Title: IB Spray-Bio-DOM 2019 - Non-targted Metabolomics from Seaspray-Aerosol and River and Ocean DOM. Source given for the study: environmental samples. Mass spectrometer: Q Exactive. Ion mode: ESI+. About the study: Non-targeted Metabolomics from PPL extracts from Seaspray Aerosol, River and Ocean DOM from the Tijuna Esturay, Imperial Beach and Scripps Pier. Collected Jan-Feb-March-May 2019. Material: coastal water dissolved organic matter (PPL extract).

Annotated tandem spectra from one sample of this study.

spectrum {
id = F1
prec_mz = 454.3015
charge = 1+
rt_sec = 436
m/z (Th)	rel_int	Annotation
75.0444	4	C3H7O2+
87.0443	2
97.0650	8	C6H9O+
99.0805	3
103.0755	11	C5H11O2+
113.0599	39	C6H9O2+
115.0755	30	C6H11O2+
117.0911	9	C6H13O2+
131.0705	100	C6H11O3+
133.0861	4
173.1178	5	C9H17O3+
175.1331	3
189.1124	5	C9H17O4+
191.1281	3
454.3041	3	C21H44NO9+ (precursor)
}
Best ion formula, uncertain: C21H44NO9+. (p = 0.66)

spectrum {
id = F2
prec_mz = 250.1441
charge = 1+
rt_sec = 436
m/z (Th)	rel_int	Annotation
87.0442	5	C4H7O2+ loss of C10H13NO
105.0701	94	C8H9+ loss of C6H11NO3
115.0392	11	C5H7O3+ loss of C9H13N
136.1123	10	C9H14N+ loss of C5H6O3
182.0497	10
218.1180	100	C13H16NO2+ loss of CH4O
232.1390	3
250.1471	12	C14H20NO3+ (precursor)
}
Ion formula C14H20NO3+; adduct and structure open. (p = 1.00)

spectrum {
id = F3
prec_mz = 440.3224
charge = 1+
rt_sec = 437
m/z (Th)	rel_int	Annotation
87.0806	2
97.0649	21	C6H9O+
115.0755	100	C6H11O2+
117.0911	18	C6H13O2+
173.1175	5	C9H17O3+
175.1331	7	C9H19O3+
233.1750	2
}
Likely formula C21H42O8 ([M+NH4]+, ion C21H46NO8+). Likely class: Organooxygen compounds. (p = 0.99).
Structure candidates for C21H42O8 [M+NH4]+, most likely first: 0.13 CC(O)COC(C)COC(C)COC(C)COC(C)COC(C)COCC1CO1 (in silico) | 0.87 something else

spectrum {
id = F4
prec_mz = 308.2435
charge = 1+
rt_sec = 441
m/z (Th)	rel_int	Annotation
79.0544	3
81.0702	19	C6H9+
83.0858	4
87.0442	4
89.0599	3
93.0700	2
95.0857	4
97.0650	9	C6H9O+
97.1012	2
99.0806	45	C6H11O+
101.0962	11	C6H13O+
103.0389	4	C4H7O3+
105.0700	3
115.0755	39	C6H11O2+ loss of C9H23NO3
117.0548	57	C5H9O3+ loss of C10H25NO2
117.0912	26	C6H13O2+ loss of C9H21NO3
119.0857	3
133.1016	3
141.1276	5	C9H17O+ loss of C6H17NO4
144.1384	5
147.0806	21	C10H11O+ loss of C5H23NO4
157.1226	100	C9H17O2+ loss of C6H17NO3
175.1333	9	C9H19O3+ loss of C6H15NO2
191.1068	6
215.1639	3
219.1749	2
222.1854	5	C14H24NO+ loss of CH10O4
223.1206	4
248.1284	3
267.0995	10
276.1270	2
276.1609	3
290.1435	3
290.1792	5
290.2137	3
291.2170	39	C15H31O5+ loss of NH3
}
Ion formula C15H34NO5+; adduct and structure open. (p = 0.95)

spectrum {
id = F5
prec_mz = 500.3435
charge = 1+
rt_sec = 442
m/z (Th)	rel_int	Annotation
81.0702	3
83.0858	2
87.0443	9	C4H7O2+
89.0599	13	C4H9O2+
93.0702	3
95.0492	2
95.0859	3
97.0648	3
99.0442	4
99.0805	2
100.0759	4
101.0599	16	C5H9O2+
103.0391	7	C4H7O3+
103.0756	4	C5H11O2+
107.0858	2
109.0649	2
113.0598	4
115.0756	8	C6H11O2+
117.0548	100	C5H9O3+
117.0911	25	C6H13O2+
121.1016	2
125.0963	2
129.0913	3
131.0704	32	C6H11O3+
133.0862	9
133.1013	3
145.0862	17	C7H13O3+
155.1068	9	C9H15O2+
161.0813	3
169.1225	3
175.0971	8	C8H15O4+
175.1331	12	C9H19O3+
183.1380	3
233.1377	3
233.1749	3
447.3469	2
}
Likely formula C23H46O10 ([M+NH4]+, ion C23H50NO10+). (p = 0.94)

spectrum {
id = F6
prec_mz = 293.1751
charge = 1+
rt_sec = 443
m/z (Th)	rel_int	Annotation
81.0702	40	C6H9+
87.0443	54
93.0700	35	C7H9+
95.0493	26
95.0856	44	C7H11+ loss of C10H14O4
105.0700	35	C8H9+ loss of C9H16O4
107.0857	36	C8H11+ loss of C9H14O4
109.0650	33	C7H9O+ loss of C10H16O3
109.1014	31	C8H13+ loss of C9H12O4
119.0857	42	C9H11+ loss of C8H14O4
121.1013	26	C9H13+ loss of C8H12O4
123.0806	24	C8H11O+ loss of C9H14O3
131.0858	28	C10H11+ loss of C7H14O4
133.1013	36
145.1014	42	C11H13+ loss of C6H12O4
147.0443	38
147.1171	30	C11H15+ loss of C6H10O4
149.0963	24	C10H13O+ loss of C7H12O3
159.1171	64	C12H15+ loss of C5H10O4
173.0966	24	C12H13O+ loss of C5H12O3
173.1329	28
187.1120	66	C13H15O+ loss of C4H10O3
187.1481	24	C14H19+ loss of C3H6O4
201.1276	25	C14H17O+ loss of C3H8O3
205.1225	56	C13H17O2+ loss of C4H8O2
209.0811	28
215.1074	26	C14H15O2+ loss of C3H10O2
215.1433	28	C15H19O+ loss of C2H6O3
219.1383	72	C14H19O2+ loss of C3H6O2
229.1591	28	C16H21O+ loss of CH2O2 + H2O
233.1172	48	C14H17O3+ loss of C3H8O
233.1529	24
247.1693	31	C16H23O2+ loss of CH2O2
275.1647	45	C17H23O3+ loss of H2O
275.2011	57
293.1748	100	C17H25O4+ (precursor)
}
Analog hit: parthenolide | C=C1C(=O)OC2C1CCC(C)=CCCC1(C)OC21 | [M+H]+ | delta +44.0262 | +C2H4O. Likely C17H24O4, observed as [M+H]+. The scaffold is a hypothesis.

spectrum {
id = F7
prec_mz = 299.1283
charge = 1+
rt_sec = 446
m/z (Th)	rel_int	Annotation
79.0544	4	C6H7+
81.0701	6
93.0700	5
95.0493	4
95.0856	6
105.0700	7	C8H9+ loss of C10H10O4
107.0493	75	C7H7O+ loss of C11H12O3
107.0857	6
109.0649	4	C7H9O+ loss of C11H10O3
109.1013	5
119.0857	7
121.0650	6	C8H9O+ loss of C10H10O3
121.1014	5
133.0650	100	C9H9O+ loss of C9H10O3
133.1012	7
145.0650	10	C10H9O+ loss of C8H10O3
145.1014	4
147.0807	5	C10H11O+ loss of C8H8O3
147.1169	5
149.0599	8	C9H9O2+ loss of C9H10O2
159.0807	6	C11H11O+ loss of C7H8O3
161.0964	5
171.1169	4
175.1120	4
189.0912	4
203.1064	4
217.0989	4
221.1173	5
235.1143	5
245.0965	9	C18H13O+ loss of 3 H2O
253.1220	4	C17H17O2+ loss of CH2O2
263.1069	20	C18H15O2+ loss of 2 H2O
263.1654	5
281.1175	13	C18H17O3+ loss of H2O
281.1566	6
299.1288	8	C18H19O4+ (precursor)
}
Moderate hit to Enterolactone, O=C1OCC(Cc2cccc(O)c2)C1Cc1cccc(O)c1; C18H18O4 as [M+H]+. The formula is firmer than the structure. Class: Lignans, neolignans and related compounds > Furanoid lignans.

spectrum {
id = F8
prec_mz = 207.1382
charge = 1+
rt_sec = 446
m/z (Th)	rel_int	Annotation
81.0701	5	C6H9+ loss of C7H10O2
89.0599	12
91.0544	5	C7H7+ loss of C6H12O2
93.0700	6	C7H9+ loss of C6H10O2
95.0493	5	C6H7O+ loss of C7H12O
95.0857	4	C7H11+ loss of C6H8O2
97.0649	8	C6H9O+ loss of C7H10O
105.0700	17	C8H9+ loss of C5H10O2
107.0856	7	C8H11+ loss of C5H8O2
109.0650	5	C7H9O+ loss of C6H10O
109.1013	3	C8H13+ loss of C5H6O2
111.0807	4	C7H11O+ loss of C6H8O
119.0857	14	C9H11+ loss of C4H8O2
121.1012	5	C9H13+ loss of C4H6O2
123.0805	6	C8H11O+ loss of C5H8O
133.0649	5	C9H9O+ loss of C4H10O
133.1013	16
137.0599	9	C8H9O2+ loss of C5H10
137.0961	3	C9H13O+ loss of C4H6O
143.0857	3	C11H11+ loss of C2H8O2
147.0443	3
147.0808	11	C10H11O+ loss of C3H8O
147.1170	19	C11H15+ loss of C2H4O2
149.0963	7	C10H13O+ loss of C3H6O
151.0756	12	C9H11O2+ loss of C4H8
161.0963	7	C11H13O+ loss of C2H6O
161.1328	14	C12H17+ loss of CH2O2
165.0913	5	C10H13O2+ loss of C3H6
165.1277	9	C11H17O+ loss of C2H2O
171.1171	3	C13H15+ loss of 2 H2O
179.1065	3	C11H15O2+ loss of C2H4
179.1433	6	C12H19O+ loss of CO
189.0911	7
189.1275	10	C13H17O+ loss of H2O
189.1638	3
207.1382	100	C13H19O2+ (precursor)
}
Ion formula C13H19O2+; adduct and structure open. (p = 1.00)

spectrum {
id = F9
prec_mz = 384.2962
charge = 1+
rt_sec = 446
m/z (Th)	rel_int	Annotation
81.0703	14	C6H9+
89.0599	77	C4H9O2+
93.0700	19	C7H9+
95.0493	17	C6H7O+
95.0856	16	C7H11+
101.0600	19	C5H9O2+
103.0755	87	C5H11O2+
105.0701	15	C8H9+
106.0867	14
107.0857	20	C8H11+
109.1015	17	C8H13+
113.0599	71	C6H9O2+
115.0756	20	C6H11O2+
115.1122	27	C7H15O+
117.0549	41	C5H9O3+
117.0912	81	C6H13O2+
119.0857	15	C9H11+
121.1015	16	C9H13+
133.0861	60
133.1009	18
145.1014	14	C11H13+
147.1018	20	C7H15O3+
159.1382	100	C9H19O2+
175.1334	34	C9H19O3+
233.0852	16
253.1647	15	C11H25O6+ loss of C7H17NO
285.1852	18
289.1443	16
303.1598	21
321.1704	21
331.1542	17
331.1914	25
349.1645	30
349.2018	29
367.1764	16
367.2699	37	C18H39O7+ loss of NH3
}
Likely formula C18H38O7 ([M+NH4]+, ion C18H42NO7+). Likely class: Organooxygen compounds. (p = 0.97).
Structure candidates for C18H38O7 [M+NH4]+, most likely first: 0.08 CCCCCOCCOCCOCCOCCOCCOCCOC | 0.04 COCCOCCOCCOCCOCCOCCOCCC(C)C | 0.03 CCC(C)COCCOCCOCCOCCOCCOCCOC | 0.85 something else

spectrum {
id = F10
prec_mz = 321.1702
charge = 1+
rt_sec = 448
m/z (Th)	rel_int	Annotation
81.0702	48	C6H9+
93.0701	37	C7H9+
95.0856	50	C7H11+
105.0701	35	C8H9+
107.0857	47	C8H11+
109.0649	27	C7H9O+
109.1014	33	C8H13+
117.0548	34	C5H9O3+
119.0857	41	C9H11+
121.1014	40	C9H13+
131.0858	25	C10H11+ loss of C8H14O5
133.1014	38
135.0806	24	C9H11O+ loss of C9H14O4
137.0963	33	C9H13O+ loss of C9H12O4
145.1013	41	C11H13+ loss of C7H12O5
147.1170	35	C11H15+ loss of C7H10O5
149.0964	29	C10H13O+ loss of C8H12O4
157.1014	27	C12H13+ loss of C6H12O5
159.1172	34	C12H15+ loss of C6H10O5
161.0963	31	C11H13O+ loss of C7H12O4
165.0913	46	C10H13O2+ loss of C8H12O3
171.1170	25	C13H15+ loss of C5H10O5
173.1328	28	C13H17+ loss of C5H8O5
175.1121	27	C12H15O+ loss of C6H10O4
201.1280	29	C14H17O+ loss of C4H8O4
215.1435	29	C15H19O+ loss of C3H6O4
229.1589	28	C16H21O+ loss of C2H4O4
243.1389	38	C16H19O2+ loss of C2H6O3
257.1546	49	C17H21O2+ loss of CH2O2 + H2O
261.1491	31	C16H21O3+ loss of C2H4O2
275.1647	44	C17H23O3+ loss of CH2O2
285.1494	33	C18H21O3+ loss of 2 H2O
285.1852	32
303.1597	63	C18H23O4+ loss of H2O
303.1959	45
321.1686	100	C18H25O5+ (precursor)
}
Ion formula C18H25O5+; adduct and structure open. (p = 0.97) May be an in-source fragment of F9.

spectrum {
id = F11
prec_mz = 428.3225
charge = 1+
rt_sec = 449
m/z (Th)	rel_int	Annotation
81.0701	6	C6H9+
85.0650	4	C5H9O+
87.0442	8	C4H7O2+
89.0599	100	C4H9O2+
93.0700	6	C7H9+
95.0493	5	C6H7O+
95.0856	5	C7H11+
99.0443	5	C5H7O2+
101.0599	7	C5H9O2+
103.0755	49	C5H11O2+
105.0700	5	C8H9+
107.0856	7	C8H11+
109.0650	6	C7H9O+
109.1014	5	C8H13+
115.0756	5	C6H11O2+
115.1120	37	C7H15O+
117.0549	23	C5H9O3+
117.0912	9	C6H13O2+
119.0856	5	C9H11+
121.1017	5	C9H13+
131.0705	6	C6H11O3+
131.1067	7	C7H15O2+
133.0861	72
144.1020	5
145.1021	5	C11H13+
145.1225	6	C8H17O2+
147.1019	8	C7H15O3+
159.1381	50	C9H19O2+
175.1339	5	C9H19O3+
177.1126	25	C8H17O4+
191.1281	6	C9H19O4+
203.1642	5	C11H23O3+
297.1912	11	C13H29O7+ loss of C7H17NO
393.1911	4
411.2964	15	C20H43O8+ loss of NH3
428.3233	5	C20H46NO8+ (precursor)
}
Likely formula C20H42O8 ([M+NH4]+, ion C20H46NO8+). Likely class: Organooxygen compounds. (p = 0.98).
Structure candidates for C20H42O8 [M+NH4]+, most likely first: 0.07 CCC(C)COCCOCCOCCOCCOCCOCCOCCOC | 0.06 CCCCCOCCOCCOCCOCCOCCOCCOCCOC | 0.87 something else

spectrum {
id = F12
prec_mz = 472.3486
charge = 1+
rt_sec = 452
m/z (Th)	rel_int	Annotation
85.0651	3
87.0443	13	C4H7O2+
89.0599	100	C4H9O2+
95.0856	3
97.1017	3
101.0599	4
101.0960	4
103.0391	3
103.0755	28	C5H11O2+
107.0855	3
109.1013	3
115.0753	4
115.1119	26	C7H15O+
117.0549	9	C5H9O3+
117.0911	8	C6H13O2+
119.0856	3
121.1014	2
129.0908	3
130.0501	2
130.0860	2
131.0705	7	C6H11O3+
131.1069	4	C7H15O2+
133.0861	59
145.1013	3
145.1220	3
147.1019	5	C7H15O3+
159.1382	28	C9H19O2+
161.1177	3
175.0968	3
177.1124	31	C8H17O4+
203.1644	3
221.1367	3
283.1755	7	C12H27O7+ loss of C10H23NO2
323.2070	4
341.2175	6	C15H33O8+ loss of C7H17NO
455.3219	6	C22H47O9+ loss of NH3
}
Likely formula C22H46O9 ([M+NH4]+, ion C22H50NO9+). Likely class: Organooxygen compounds. (p = 0.97)

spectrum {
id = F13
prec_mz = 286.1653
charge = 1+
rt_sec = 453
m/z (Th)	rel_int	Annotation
87.0442	14	C4H7O2+ loss of C10H17NO3
91.0543	100	C7H7+ loss of C7H17NO5
117.0547	26	C5H9O3+ loss of C9H15NO2
177.0759	3
269.1388	3
}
Ion formula C14H24NO5+; adduct and structure open. (p = 1.00)

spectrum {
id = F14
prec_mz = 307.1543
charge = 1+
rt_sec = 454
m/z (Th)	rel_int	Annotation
81.0702	5	C6H9+
83.0858	5	C6H11+
93.0701	8	C7H9+
95.0857	7	C7H11+
103.0391	5	C4H7O3+
105.0701	5	C8H9+
107.0857	10	C8H11+
109.1014	6	C8H13+ loss of C9H10O5
119.0858	6	C9H11+ loss of C8H12O5
121.0286	16	C7H5O2+ loss of C10H18O3
121.0650	5	C8H9O+ loss of C9H14O4
121.1015	5	C9H13+ loss of C8H10O5
123.0805	4	C8H11O+ loss of C9H12O4
131.0857	4	C10H11+ loss of C7H12O5
133.1013	5
135.1170	15	C10H15+ loss of C7H8O5
145.0860	7	C7H13O3+ loss of C10H10O2
145.1012	5	C11H13+ loss of C6H10O5
147.0444	9	C9H7O2+ loss of C8H16O3
159.1171	5	C12H15+ loss of C5H8O5
173.1328	4	C13H17+ loss of C4H6O5
177.0549	67	C10H9O3+ loss of C7H14O2
187.1121	5	C13H15O+ loss of C4H8O4
201.1276	5	C14H17O+ loss of C3H6O4
205.1227	9	C13H17O2+ loss of C4H6O3
223.0605	12	C11H11O5+ loss of C6H12
229.1232	5	C15H17O2+ loss of C2H6O3
231.1385	4	C15H19O2+ loss of C2H4O3
241.0709	4
243.1397	5
247.1330	4	C15H19O3+ loss of C2H4O2
261.1491	100	C16H21O3+ loss of CH2O2
271.1703	5
289.1449	6
289.1813	10
307.1560	43	C17H23O5+ (precursor)
}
Ion formula C17H23O5+; adduct and structure open. (p = 0.99)

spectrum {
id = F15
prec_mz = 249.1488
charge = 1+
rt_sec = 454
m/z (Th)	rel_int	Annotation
81.0702	19	C6H9+ loss of C9H12O3
93.0700	21	C7H9+ loss of C8H12O3
95.0492	11	C6H7O+ loss of C9H14O2
95.0857	21	C7H11+ loss of C8H10O3
99.0442	11	C5H7O2+ loss of C10H14O
105.0700	19	C8H9+ loss of C7H12O3
107.0857	21	C8H11+ loss of C7H10O3
109.0649	12	C7H9O+ loss of C8H12O2
109.1013	12	C8H13+ loss of C7H8O3
119.0857	28	C9H11+ loss of C6H10O3
121.1013	15	C9H13+ loss of C6H8O3
131.0857	13	C10H11+ loss of C5H10O3
133.1013	22
143.0858	14	C11H11+ loss of C4H10O3
145.1014	20	C11H13+ loss of C4H8O3
147.0806	27	C10H11O+ loss of C5H10O2
147.1170	21	C11H15+ loss of C4H6O3
157.1014	18	C12H13+ loss of C3H8O3
159.1172	12	C12H15+ loss of C3H6O3
161.0962	22	C11H13O+ loss of C4H8O2
161.1328	20	C12H17+ loss of C3H4O3
171.1170	21	C13H15+ loss of C2H6O3
175.0755	14	C11H11O2+ loss of C4H10O
175.1118	23	C12H15O+ loss of C3H6O2
175.1483	16	C13H19+ loss of C2H2O3
185.1329	22	C14H17+ loss of CH2O2 + H2O
189.0912	22	C12H13O2+ loss of C3H8O
189.1275	32	C13H17O+ loss of C2H4O2
189.1639	17
203.1070	16	C13H15O2+ loss of C2H6O
203.1438	41	C14H19O+ loss of CH2O2
213.1277	11	C15H17O+ loss of 2 H2O
231.1023	24
231.1384	48	C15H19O2+ loss of H2O
231.1738	11
249.1490	100	C15H21O3+ (precursor)
}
Ion formula C15H21O3+; adduct and structure open. (p = 1.00)

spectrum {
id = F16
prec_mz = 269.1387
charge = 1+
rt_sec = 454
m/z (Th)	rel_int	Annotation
81.0701	4	C6H9+ loss of C8H12O5
87.0443	11	C4H7O2+ loss of C10H14O3
91.0544	100	C7H7+ loss of C7H14O5
93.0700	4
95.0857	5	C7H11+ loss of C7H10O5
99.0442	14	C5H7O2+ loss of C9H14O3
105.0701	3
107.0857	5	C8H11+ loss of C6H10O5
109.1014	4	C8H13+ loss of C6H8O5
117.0548	17	C5H9O3+ loss of C9H12O2
119.0858	4
121.0650	2
121.1013	4	C9H13+ loss of C5H8O5
123.0806	2
131.0858	3
133.1014	3
135.0805	3
135.1171	3
145.1015	3
147.1171	2
149.0965	3
159.1170	4	C12H15+ loss of C2H6O5
163.1120	3
173.1327	5	C13H17+ loss of CH4O5
177.0915	3
177.1274	3
191.1068	5	C12H15O2+ loss of C2H6O3
191.1434	4	C13H19O+ loss of CH2O4
201.1275	3
205.1225	3
205.1587	2
219.1028	4	C13H15O3+ loss of CH6O2
219.1383	6
233.1540	4
237.1125	5	C13H17O4+ loss of CH4O
251.1647	4
}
Ion formula C14H21O5+; adduct and structure open. (p = 0.97)

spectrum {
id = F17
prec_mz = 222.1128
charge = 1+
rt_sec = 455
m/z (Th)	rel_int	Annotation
83.0494	4	C5H7O+ loss of C7H9NO2
94.0653	7	C6H8N+ loss of C6H8O3
108.0445	4
115.0755	100	C6H11O2+ loss of C6H5NO
120.0809	31	C8H10N+ loss of C4H6O3
122.0602	37	C7H8NO+ loss of C5H8O2
134.0965	7	C9H12N+ loss of C3H4O3
148.0757	9	C9H10NO+ loss of C3H6O2
162.0915	25	C10H12NO+ loss of C2H4O2
190.0862	2
194.1178	34	C11H16NO2+ loss of CO
204.1021	3
222.1127	8	C12H16NO3+ (precursor)
}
Ion formula C12H16NO3+; adduct and structure open. (p = 1.00)

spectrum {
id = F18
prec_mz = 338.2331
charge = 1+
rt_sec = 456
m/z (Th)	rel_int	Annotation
79.0545	7	C6H7+
81.0702	4
85.0287	100	C4H5O2+
87.0807	2
93.0700	6	C7H9+
95.0857	3
107.0857	4	C8H11+
109.1013	2
115.0756	6	C6H11O2+
121.1015	2
131.0705	10	C6H11O3+
144.1022	3
149.1328	17	C11H17+ loss of C8H15NO4
155.1068	5	C9H15O2+ loss of C10H17NO2
157.0498	3
159.1168	2
177.1277	5	C12H17O+ loss of C7H15NO3
195.1380	3
279.1597	22	C16H23O4+ loss of C3H9N
338.2345	54	C19H32NO4+ (precursor)
}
Level 3: CAR 12:3 | C19H31NO4 | [M+H]+. The chain is known only by its carbons and double bonds.
